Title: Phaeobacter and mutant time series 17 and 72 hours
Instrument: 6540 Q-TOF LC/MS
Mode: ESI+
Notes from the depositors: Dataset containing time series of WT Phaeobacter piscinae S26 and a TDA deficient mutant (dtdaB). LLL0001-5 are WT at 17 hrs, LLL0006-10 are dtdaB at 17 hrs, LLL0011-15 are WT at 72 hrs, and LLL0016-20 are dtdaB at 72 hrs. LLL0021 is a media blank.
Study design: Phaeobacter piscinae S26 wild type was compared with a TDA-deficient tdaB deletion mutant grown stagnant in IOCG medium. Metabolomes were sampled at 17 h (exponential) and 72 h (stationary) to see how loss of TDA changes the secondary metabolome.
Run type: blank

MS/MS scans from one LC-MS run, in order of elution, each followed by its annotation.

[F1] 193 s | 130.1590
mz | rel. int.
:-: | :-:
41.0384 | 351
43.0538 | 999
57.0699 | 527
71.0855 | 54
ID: Fragments: 71.0855 C5H11+, 57.0699 C4H9+, 43.0538 C3H7+, 41.0384 C3H5+. Ion formula C8H20N+; adduct and structure open. (p = 1.00)

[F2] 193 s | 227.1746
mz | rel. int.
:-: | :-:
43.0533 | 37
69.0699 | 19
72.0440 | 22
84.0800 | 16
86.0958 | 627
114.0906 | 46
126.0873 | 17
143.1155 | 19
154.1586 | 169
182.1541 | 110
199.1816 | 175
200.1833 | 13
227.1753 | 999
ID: Fragment formulas: 199.1816 C11H23N2O+, 86.0958 C5H12N+. Ion formula C12H23N2O2+; adduct and structure open. (p = 1.00)

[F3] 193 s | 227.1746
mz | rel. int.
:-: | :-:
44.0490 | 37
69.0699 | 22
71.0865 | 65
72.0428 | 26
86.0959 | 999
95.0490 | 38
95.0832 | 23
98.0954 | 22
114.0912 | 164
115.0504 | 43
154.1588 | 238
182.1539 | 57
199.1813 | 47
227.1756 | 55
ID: Ion formula C12H23N2O2+; adduct and structure open. Likely class: Carboxylic acids and derivatives. (p = 1.00)

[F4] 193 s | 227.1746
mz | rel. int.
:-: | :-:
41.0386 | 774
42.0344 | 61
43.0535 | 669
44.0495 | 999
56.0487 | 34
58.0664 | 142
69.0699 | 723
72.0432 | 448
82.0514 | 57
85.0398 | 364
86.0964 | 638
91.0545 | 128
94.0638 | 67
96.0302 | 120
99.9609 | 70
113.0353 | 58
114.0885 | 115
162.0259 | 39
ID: Likely formula C12H22N2O2 ([M+H]+, ion C12H23N2O2+). (p = 0.98).
Chance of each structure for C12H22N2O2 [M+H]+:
Cyclo(L-leucyl-leucyl), CC(C)CC1NC(=O)C(CC(C)C)NC1=O 0.15
Cyclo-(Leu-Ile), CCC(C)C1N=C(O)C(CC(C)C)N=C1O 0.10
none of these 0.75

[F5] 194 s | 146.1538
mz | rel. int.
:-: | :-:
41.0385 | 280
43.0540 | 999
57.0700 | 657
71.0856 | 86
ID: Ion formula C8H20NO+; adduct and structure open. (p = 1.00)

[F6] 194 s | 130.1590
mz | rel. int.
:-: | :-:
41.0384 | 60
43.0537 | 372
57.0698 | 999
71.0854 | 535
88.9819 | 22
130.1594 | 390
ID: Ion formula C8H20N+; adduct and structure open. Likely class: Organonitrogen compounds. (p = 1.00)

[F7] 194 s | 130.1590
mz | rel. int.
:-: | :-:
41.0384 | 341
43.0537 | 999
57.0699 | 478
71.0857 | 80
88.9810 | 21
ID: Ion formula C8H20N+; adduct and structure open. (p = 1.00)

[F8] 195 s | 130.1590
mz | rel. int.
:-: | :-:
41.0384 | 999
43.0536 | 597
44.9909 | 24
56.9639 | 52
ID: Ion formula C8H20N+; adduct and structure open. (p = 1.00)

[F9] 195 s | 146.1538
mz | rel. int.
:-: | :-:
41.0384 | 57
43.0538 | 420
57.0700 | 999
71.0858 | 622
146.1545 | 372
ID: Ion formula C8H20NO+; adduct and structure open. (p = 1.00)

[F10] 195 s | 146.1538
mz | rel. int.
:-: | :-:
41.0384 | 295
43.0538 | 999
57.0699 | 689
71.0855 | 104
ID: Main product ions: 57.0699 C4H9+, 43.0538 C3H7+, 41.0384 C3H5+. Ion formula C8H20NO+; adduct and structure open. Likely class: Organonitrogen compounds. (p = 1.00)

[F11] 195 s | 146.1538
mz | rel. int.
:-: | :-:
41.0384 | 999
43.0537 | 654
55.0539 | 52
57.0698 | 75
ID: Ion formula C8H20NO+; adduct and structure open. (p = 1.00)

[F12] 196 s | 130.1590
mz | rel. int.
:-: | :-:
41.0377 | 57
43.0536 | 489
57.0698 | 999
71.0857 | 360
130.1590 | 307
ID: Assigned ions: 71.0857 C5H11+, 57.0698 C4H9+, 43.0536 C3H7+. Ion formula C8H20N+; adduct and structure open. (p = 1.00)

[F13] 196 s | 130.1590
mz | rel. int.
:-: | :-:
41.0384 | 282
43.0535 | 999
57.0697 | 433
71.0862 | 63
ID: Main product ions: 57.0697 C4H9+, 43.0535 C3H7+, 41.0384 C3H5+. Ion formula C8H20N+; adduct and structure open. (p = 1.00)

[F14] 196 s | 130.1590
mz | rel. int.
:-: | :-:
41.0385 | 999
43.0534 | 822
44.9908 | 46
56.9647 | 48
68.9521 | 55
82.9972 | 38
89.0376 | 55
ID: Ion formula C8H20N+; adduct and structure open. Likely class: Organonitrogen compounds. (p = 1.00)

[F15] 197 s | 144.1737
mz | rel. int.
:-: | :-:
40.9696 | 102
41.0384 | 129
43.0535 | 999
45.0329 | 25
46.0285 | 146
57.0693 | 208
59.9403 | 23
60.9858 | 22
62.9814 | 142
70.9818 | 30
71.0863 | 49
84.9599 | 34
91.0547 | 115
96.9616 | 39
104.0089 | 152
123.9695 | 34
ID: Ion formula C9H22N+; adduct and structure open. (p = 1.00)

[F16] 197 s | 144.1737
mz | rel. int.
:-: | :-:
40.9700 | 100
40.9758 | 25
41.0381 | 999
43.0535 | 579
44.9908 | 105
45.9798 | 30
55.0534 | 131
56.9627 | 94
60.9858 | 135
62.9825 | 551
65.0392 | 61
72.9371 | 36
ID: Ion formula C9H22N+; adduct and structure open. (p = 0.92)

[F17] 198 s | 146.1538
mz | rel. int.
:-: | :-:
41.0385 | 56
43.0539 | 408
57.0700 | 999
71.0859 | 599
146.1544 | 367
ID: Ion formula C8H20NO+; adduct and structure open. (p = 1.00)

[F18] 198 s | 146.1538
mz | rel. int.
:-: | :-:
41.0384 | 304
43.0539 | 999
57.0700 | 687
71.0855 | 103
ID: Ion formula C8H20NO+; adduct and structure open. Likely class: Organonitrogen compounds. (p = 1.00)

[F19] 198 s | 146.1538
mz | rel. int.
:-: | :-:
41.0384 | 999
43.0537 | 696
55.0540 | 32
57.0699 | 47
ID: Assigned ions: 57.0699 C4H9+, 43.0537 C3H7+, 41.0384 C3H5+. Ion formula C8H20NO+; adduct and structure open. (p = 1.00)

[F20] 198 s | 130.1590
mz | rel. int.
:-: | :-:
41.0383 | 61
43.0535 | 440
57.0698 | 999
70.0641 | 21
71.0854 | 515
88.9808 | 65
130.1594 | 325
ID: Main product ions: 71.0854 C5H11+, 57.0698 C4H9+, 43.0535 C3H7+. Ion formula C8H20N+; adduct and structure open. (p = 1.00)

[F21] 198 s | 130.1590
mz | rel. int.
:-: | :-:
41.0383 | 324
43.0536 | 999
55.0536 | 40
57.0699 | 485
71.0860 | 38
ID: Ion formula C8H20N+; adduct and structure open. Likely class: Organonitrogen compounds. (p = 1.00)

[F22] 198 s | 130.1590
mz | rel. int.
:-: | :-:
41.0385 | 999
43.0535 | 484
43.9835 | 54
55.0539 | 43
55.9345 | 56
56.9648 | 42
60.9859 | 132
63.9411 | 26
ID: Ion formula C8H20N+; adduct and structure open. (p = 1.00)

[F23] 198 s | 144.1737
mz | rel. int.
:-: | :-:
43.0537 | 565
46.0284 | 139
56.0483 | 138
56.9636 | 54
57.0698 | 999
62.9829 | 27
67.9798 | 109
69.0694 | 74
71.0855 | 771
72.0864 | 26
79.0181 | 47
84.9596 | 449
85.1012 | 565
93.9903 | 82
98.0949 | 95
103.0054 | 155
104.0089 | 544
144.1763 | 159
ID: Fragments: 71.0855 C5H11+, 57.0698 C4H9+. Ion formula C9H22N+; adduct and structure open. Likely class: Organonitrogen compounds. (p = 1.00)

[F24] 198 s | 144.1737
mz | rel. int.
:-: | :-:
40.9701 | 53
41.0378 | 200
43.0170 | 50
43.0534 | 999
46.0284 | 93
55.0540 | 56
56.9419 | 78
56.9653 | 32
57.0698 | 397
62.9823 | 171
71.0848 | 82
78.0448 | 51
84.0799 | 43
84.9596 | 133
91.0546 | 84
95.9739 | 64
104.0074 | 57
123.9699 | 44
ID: Ion formula C9H22N+; adduct and structure open. (p = 1.00)

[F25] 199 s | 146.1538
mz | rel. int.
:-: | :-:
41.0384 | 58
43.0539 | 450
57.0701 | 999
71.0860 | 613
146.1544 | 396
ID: Fragments: 71.0860 C5H11+, 57.0701 C4H9+, 43.0539 C3H7+, 41.0384 C3H5+. Ion formula C8H20NO+; adduct and structure open. Likely class: Organonitrogen compounds. (p = 1.00)

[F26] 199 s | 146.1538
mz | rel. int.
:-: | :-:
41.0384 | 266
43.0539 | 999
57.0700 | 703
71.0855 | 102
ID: Ion formula C8H20NO+; adduct and structure open. Likely class: Organonitrogen compounds. (p = 1.00)

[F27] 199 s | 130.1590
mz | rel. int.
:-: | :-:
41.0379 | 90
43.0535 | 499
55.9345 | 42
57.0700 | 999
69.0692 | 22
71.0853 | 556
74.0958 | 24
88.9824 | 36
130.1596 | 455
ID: Ion formula C8H20N+; adduct and structure open. Likely class: Organonitrogen compounds. (p = 1.00)

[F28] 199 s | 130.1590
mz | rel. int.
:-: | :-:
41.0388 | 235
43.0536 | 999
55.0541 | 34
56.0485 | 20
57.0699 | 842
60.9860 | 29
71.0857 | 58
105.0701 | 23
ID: Main product ions: 71.0857 C5H11+, 57.0699 C4H9+, 43.0536 C3H7+, 41.0388 C3H5+. Ion formula C8H20N+; adduct and structure open. Likely class: Organonitrogen compounds. (p = 1.00)

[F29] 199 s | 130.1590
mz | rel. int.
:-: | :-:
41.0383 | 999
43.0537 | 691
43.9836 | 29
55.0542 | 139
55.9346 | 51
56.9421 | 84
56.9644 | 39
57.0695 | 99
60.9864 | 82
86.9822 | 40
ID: Peaks explained: 57.0695 C4H9+, 55.0542 C4H7+, 43.0537 C3H7+, 41.0383 C3H5+. Ion formula C8H20N+; adduct and structure open. (p = 1.00)
